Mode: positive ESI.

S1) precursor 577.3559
- over 50%: 577.356 [C25H49N6O9+ (precursor)]
- 10 to 50%: 201.124 243.134 [C11H19N2O4+] 319.234 [C14H31N4O4+] 217.119 [C9H17N2O4+] 241.118 [C11H17N2O4+] 335.229 [C14H31N4O5+] 459.245 [C20H35N4O8+ (C5H14N2O lost)] 199.108 [C9H15N2O3+] 259.129 [C11H19N2O5+]
- up to 10%: 441.235 [C22H35NO8+•] 377.240 [C16H33N4O6+] 559.346 [C25H47N6O8+ (H2O lost)] 166.087 [C9H12NO2+] 170.081 [C8H12NO3+] 184.097 [C9H14NO3+] 181.097 [C9H13N2O2+] 317.218 [C14H29N4O4+] 203.103 [C8H15N2O4+] 183.113 [C9H15N2O2+] 102.091 [C5H12NO+] 119.118 [C5H15N2O+] 320.238 299.124 336.232 237.123 [C12H17N2O3+] 417.234 [C18H33N4O7+ (C7H16N2O2 lost)] 460.248 100.039 [C4H6NO2+] 165.102 [C9H13N2O+] 202.127 359.230 129.102 [C6H13N2O+] 159.113 [C7H15N2O2+] 401.240 260.132
-> Ion C25H49N6O9+, likely [M+H]+ of C25H48N6O9; structure open. Class: Fatty Acyls. Confidence 0.99. RT = 1.9 min

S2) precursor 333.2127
- over 50%: 215.103 [C9H15N2O4+ (C5H14N2O lost)]
- 10 to 50%: 333.213 [C14H29N4O5+ (precursor)] 119.118 [C5H15N2O+] 102.091 [C5H12NO+] 201.123
- up to 10%: 100.039 [C4H6NO2+] 216.106
-> Ion C14H29N4O5+, likely [M+H]+ of C14H28N4O5; structure open. Confidence 0.96. RT = 1.7 min.
Ranked candidates for C14H28N4O5 [M+H]+: NCCCCCN(O)C(=O)CCC(=O)NCCCCC[N+](=O)[O-] (in silico), p=18%; something else, p=82%

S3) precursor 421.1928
- over 50%: 133.097 [C5H13N2O2+] 361.172 [C14H25N4O7+ (C2H4O2 lost)] 403.183 [C16H27N4O8+ (H2O lost)] 243.098 [C10H15N2O5+ (C6H14N2O4 lost)] 343.161 [C14H23N4O6+ (C2H6O3 lost)]
- 10 to 50%: 193.061 [C9H9N2O3+] 116.071 [C5H10NO2+] 325.151 [C14H21N4O5+ (C2H8O4 lost)] 211.072 [C9H11N2O4+] 201.087 [C8H13N2O4+] 385.172 253.082 375.187 328.151 [C14H22N3O6+ (C2H7NO3 lost)] 261.108 [C10H17N2O6+ (C6H12N2O3 lost)] 235.072 183.077 [C8H11N2O3+] 100.076 [C5H10NO+]
- up to 10%: 367.161 228.098 [C9H14N3O4+ (C7H15NO5 lost)] 168.066 [C8H10NO3+] 288.119 362.175 246.108 [C9H16N3O5+ (C7H13NO4 lost)] 404.186 247.092 [C9H15N2O6+ (C7H14N2O3 lost)] 229.082 [C9H13N2O5+ (C7H16N2O4 lost)] 115.087 [C5H11N2O+] 178.050 [C9H8NO3+] 213.087 [C9H13N2O4+] 289.103 [C11H17N2O7+ (C5H12N2O2 lost)] 344.164 244.102 175.108 [C7H15N2O3+] 271.093 [C11H15N2O6+ (C5H14N2O3 lost)] 343.182
-> [M+H]+ of C16H28N4O9. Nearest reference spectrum Schizokinen, OC(=O)C(O)(CC(=O)NCCCN(O)C(C)=O)CC(=O)NCCCN(O)C(C)=O; the fit is partial, so an isomer is as likely. (Lipids and lipid-like molecules / Fatty Acyls). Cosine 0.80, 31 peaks. RT = 0.9 min

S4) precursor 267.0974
- over 50%: 162.055 [C9H8NO2+ (C3H7NO3 lost)] 190.050 [C10H8NO3+ (C2H7NO2 lost)] 158.045 [C6H8NO4+ (C6H7NO lost)] 110.060 [C6H8NO+ (C6H7NO4 lost)] 208.061 [C10H10NO4+ (C2H5NO lost)]
- 10 to 50%: 130.050 [C5H8NO3+ (C7H7NO2 lost)] 136.039 [C7H6NO2+ (C5H9NO3 lost)] 225.087 [C10H13N2O4+ (C2H2O lost)] 179.082 [C9H11N2O2+ (C3H4O3 lost)]
- up to 10%: 249.087 [C12H13N2O4+ (H2O lost)] 123.080 226.016 191.053 163.058 169.086 166.050 [C8H8NO3+ (C4H7NO2 lost)] 267.098 [C12H15N2O5+ (precursor)] 120.045 [C7H6NO+ (C5H9NO4 lost)] 217.040
-> Level 3: C12H14N2O5 | [M+H]+ | CC(=O)NC(CC(=O)c1cccc(O)c1N)C(=O)O or isomer. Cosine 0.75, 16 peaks. RT = 1.4 min

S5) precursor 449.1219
- over 50%: 449.122 [C16H22N6NaO6S+ (precursor)]
- 10 to 50%: 158.044 296.057 [C11H15NNaO5S+ (C5H7N5O lost)] 314.067 [C11H17NNaO6S+ (C5H5N5 lost)] 198.020 [C6H9NNaO3S+]
- up to 10%: 166.048 [C6H9NNaO3+] 361.106 [C13H18N6NaO3S+ (C3H4O3 lost)] 362.090 [C13H17N5NaO4S+ (C3H5NO2 lost)] 407.112 [C14H20N6NaO5S+ (C2H2O lost)] 200.035 331.057 423.131 431.111 [C16H20N6NaO5S+ (H2O lost)] 199.027 297.060 152.032 272.056
-> Ion C16H22N6NaO6S+, likely [M+Na]+ of C16H22N6O6S; structure open. Class: 5'-deoxyribonucleosides. Confidence 0.99. RT = 0.7 min.
Ranked candidates for C16H22N6O6S [M+Na]+: CC(=O)NC(CCSCC1OC(n2cnc3c(N)ncnc32)C(O)C1O)C(=O)O (in silico), p=24%; something else, p=76%

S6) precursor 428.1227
- over 50%: 144.066 [C6H10NO3+]
- 10 to 50%: 136.062 [C5H6N5+] 134.027 [C4H8NO2S+] 186.058 [C8H12NO2S+]
- up to 10%: 169.032 [C8H9O2S+] 232.064 [C9H14NO4S+ (C7H8N4O3 lost)] 176.038 [C6H10NO3S+] 160.043 [C6H10NO2S+] 118.032 [C4H8NOS+] 256.064 [C11H14NO4S+ (C5H8N4O3 lost)] 137.046 [C5H5N4O+] 145.069 274.074 214.053 228.069 178.053
-> Ion C16H22N5O7S+, likely [M+H]+ of C16H21N5O7S; structure open. Class: 5'-deoxyribonucleosides. Confidence 0.95. RT = 0.8 min.
Ranked candidates for C16H21N5O7S [M+H]+: CC(=O)NC(CCSCC1OC(n2cnc3c(O)ncnc32)C(O)C1O)C(=O)O (in silico), p=22%; something else, p=78%

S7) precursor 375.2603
- over 50%: 257.150 [C12H21N2O4+ (C5H14N2O lost)] 201.124
- 10 to 50%: 375.261 [C17H35N4O5+ (precursor)] 165.102 [C9H13N2O+]
- up to 10%: 102.092 [C5H12NO+] 258.154 158.118 [C8H16NO2+] 119.118 [C5H15N2O+] 183.113 [C9H15N2O2+ (C8H20N2O3 lost)] 154.086 [C8H12NO2+] 202.127
-> Ion C17H35N4O5+, likely [M+H]+ of C17H34N4O5; structure open. Confidence 0.96. RT = 1.8 min.
Ranked candidates for C17H34N4O5 [M+H]+: CCC(=O)N(O)CCCCCNC(=O)CCC(=O)N(O)CCCCCN (in silico), p=19%; something else, p=81%

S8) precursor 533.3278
- over 50%: 229.119 [C10H17N2O4+] 533.328 [C23H45N6O8+ (precursor)] 187.108 [C8H15N2O3+] 201.123 305.219 [C13H29N4O4+]
- 10 to 50%: 227.139 [C11H19N2O3+] 243.134 [C11H19N2O4+] 228.143 291.203 [C12H27N4O4+] 229.155 [C11H21N2O3+] 215.103 [C9H15N2O4+] 306.223 387.223 [C17H31N4O6+ (C6H14N2O2 lost)] 429.235 [C19H33N4O7+ (C4H12N2O lost)] 386.249 130.087 [C6H12NO2+] 319.234 [C14H31N4O4+] 306.120 428.259 105.102 [C4H13N2O+]
- up to 10%: 419.203 347.229 [C15H31N4O5+ (C8H14N2O3 lost)] 185.129 [C9H17N2O2+] 173.092 [C7H13N2O3+] 169.097 [C8H13N2O2+] 244.137 230.122 186.132 333.213 [C14H29N4O5+] 188.111 129.102 [C6H13N2O+] 391.208 [C17H31N2O8+ (C6H14N4 lost)] 249.098 [C11H13N4O3+] 385.244 [C18H33N4O5+ (C5H12N2O3 lost)] 116.071 [C5H10NO2+] 183.113 [C9H15N2O2+]
-> Ion C23H45N6O8+, likely [M+H]+ of C23H44N6O8; structure open. Class: Fatty Acyls. Confidence 0.95. RT = 2.0 min

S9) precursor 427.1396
- over 50%: 136.062 [C5H6N5+] 144.066 [C6H10NO3+]
- 10 to 50%: 186.058 [C8H12NO2S+]
- up to 10%: 134.027 [C4H8NO2S+] 169.032 [C8H9O2S+] 160.043 [C6H10NO2S+] 232.064 [C9H14NO4S+ (C7H9N5O2 lost)] 176.038 [C6H10NO3S+] 118.032 [C4H8NOS+] 256.064 [C11H14NO4S+ (C5H9N5O2 lost)] 274.074
-> Ion C16H23N6O6S+, likely [M+H]+ of C16H22N6O6S; structure open. Class: 5'-deoxyribonucleosides. Confidence 0.94. RT = 0.7 min.
Ranked candidates for C16H22N6O6S [M+H]+: CC(=O)NC(CCSCC1OC(n2cnc3c(N)ncnc32)C(O)C1O)C(=O)O (in silico), p=21%; something else, p=79%

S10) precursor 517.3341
- over 50%: 517.335 [C23H45N6O7+ (precursor)] 275.208 [C12H27N4O3+]
- 10 to 50%: 243.134 [C11H19N2O4+] 201.124 361.245 [C16H33N4O5+ (C7H12N2O2 lost)] 157.097 [C7H13N2O2+] 140.071 [C7H10NO2+]
- up to 10%: 357.214 [C16H29N4O5+ (C7H16N2O2 lost)] 276.212 499.324 [C23H43N6O6+ (H2O lost)] 258.182 [C12H24N3O3+] 257.197 [C12H25N4O2+] 139.087
-> Ion C23H45N6O7+, likely [M+H]+ of C23H44N6O7; structure open. Confidence 0.99. RT = 2.0 min

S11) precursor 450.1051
- over 50%: 159.028 450.106 [C16H21N5NaO7S+ (precursor)]
- 10 to 50%: 314.067 [C11H17NNaO6S+ (C5H4N4O lost)] 296.056 [C11H15NNaO5S+ (C5H6N4O2 lost)]
- up to 10%: 198.020 166.048 [C6H9NNaO3+]
-> Ion C16H21N5NaO7S+, likely [M+Na]+ of C16H21N5O7S; structure open. Class: 5'-deoxyribonucleosides. Confidence 0.99. RT = 0.9 min.
Ranked candidates for C16H21N5O7S [M+Na]+: CC(=O)NC(CCSCC1OC(n2cnc3c(O)ncnc32)C(O)C1O)C(=O)O (in silico), p=10%; something else, p=90%

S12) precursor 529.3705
- over 50%: 529.371 [C25H49N6O6+ (precursor)]
- 10 to 50%: 411.261 [C20H35N4O5+ (C5H14N2O lost)] 345.250 [C16H33N4O4+ (C9H16N2O2 lost)] 227.139 [C11H19N2O3+] 369.250 [C18H33N4O4+ (C7H16N2O2 lost)] 287.244 [C14H31N4O2+] 385.245 [C18H33N4O5+ (C7H16N2O lost)] 267.134 [C13H19N2O4+]
- up to 10%: 185.129 [C9H17N2O2+] 303.239 [C14H31N4O3+] 427.256 [C20H35N4O6+ (C5H14N2 lost)] 243.134 [C11H19N2O4+] 145.134 [C7H17N2O+] 351.240 [C18H31N4O3+ (C7H18N2O3 lost)] 201.123 168.102 [C9H14NO2+] 412.264 167.118 [C9H15N2O+] 329.255 [C16H33N4O3+] 511.360 [C25H47N6O5+ (H2O lost)] 346.254 128.107 [C7H14NO+] 370.254 287.098 [C10H15N4O6+] 228.143 285.144 [C13H21N2O5+] 386.248 100.039 [C4H6NO2+] 367.235 [C18H31N4O4+ (C7H18N2O2 lost)] 288.248 161.129 [C7H17N2O2+] 304.242 428.259 266.150 183.113
-> Ion C25H49N6O6+, likely [M+H]+ of C25H48N6O6; structure open. Confidence 0.99. RT = 2.0 min.
Ranked candidates for C25H48N6O6 [M+H]+: CC(=O)NCCCCCNC(=O)CCC(=O)NCCCCCNC(=O)CCC(=O)N(O)CCCCCN (in silico), p=5%; CC(=O)NCCCCCNC(=O)CCC(=O)N(O)CCCCCNC(=O)CCC(=O)NCCCCCN (in silico), p=4%; CC(=O)NCCCCCNC(=O)CCC(=O)NCCCCCNC(=O)CCC(=O)NCCCCCNO, p=3%; something else, p=88%

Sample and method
Organism or sample type: Streptomyces sp.
Mass spectrometer: Q Exactive
Method: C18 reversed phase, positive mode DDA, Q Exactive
Medium: ISP-2 agar
Time: 14 days
Material: culture extract
Extract: methanol
Dataset: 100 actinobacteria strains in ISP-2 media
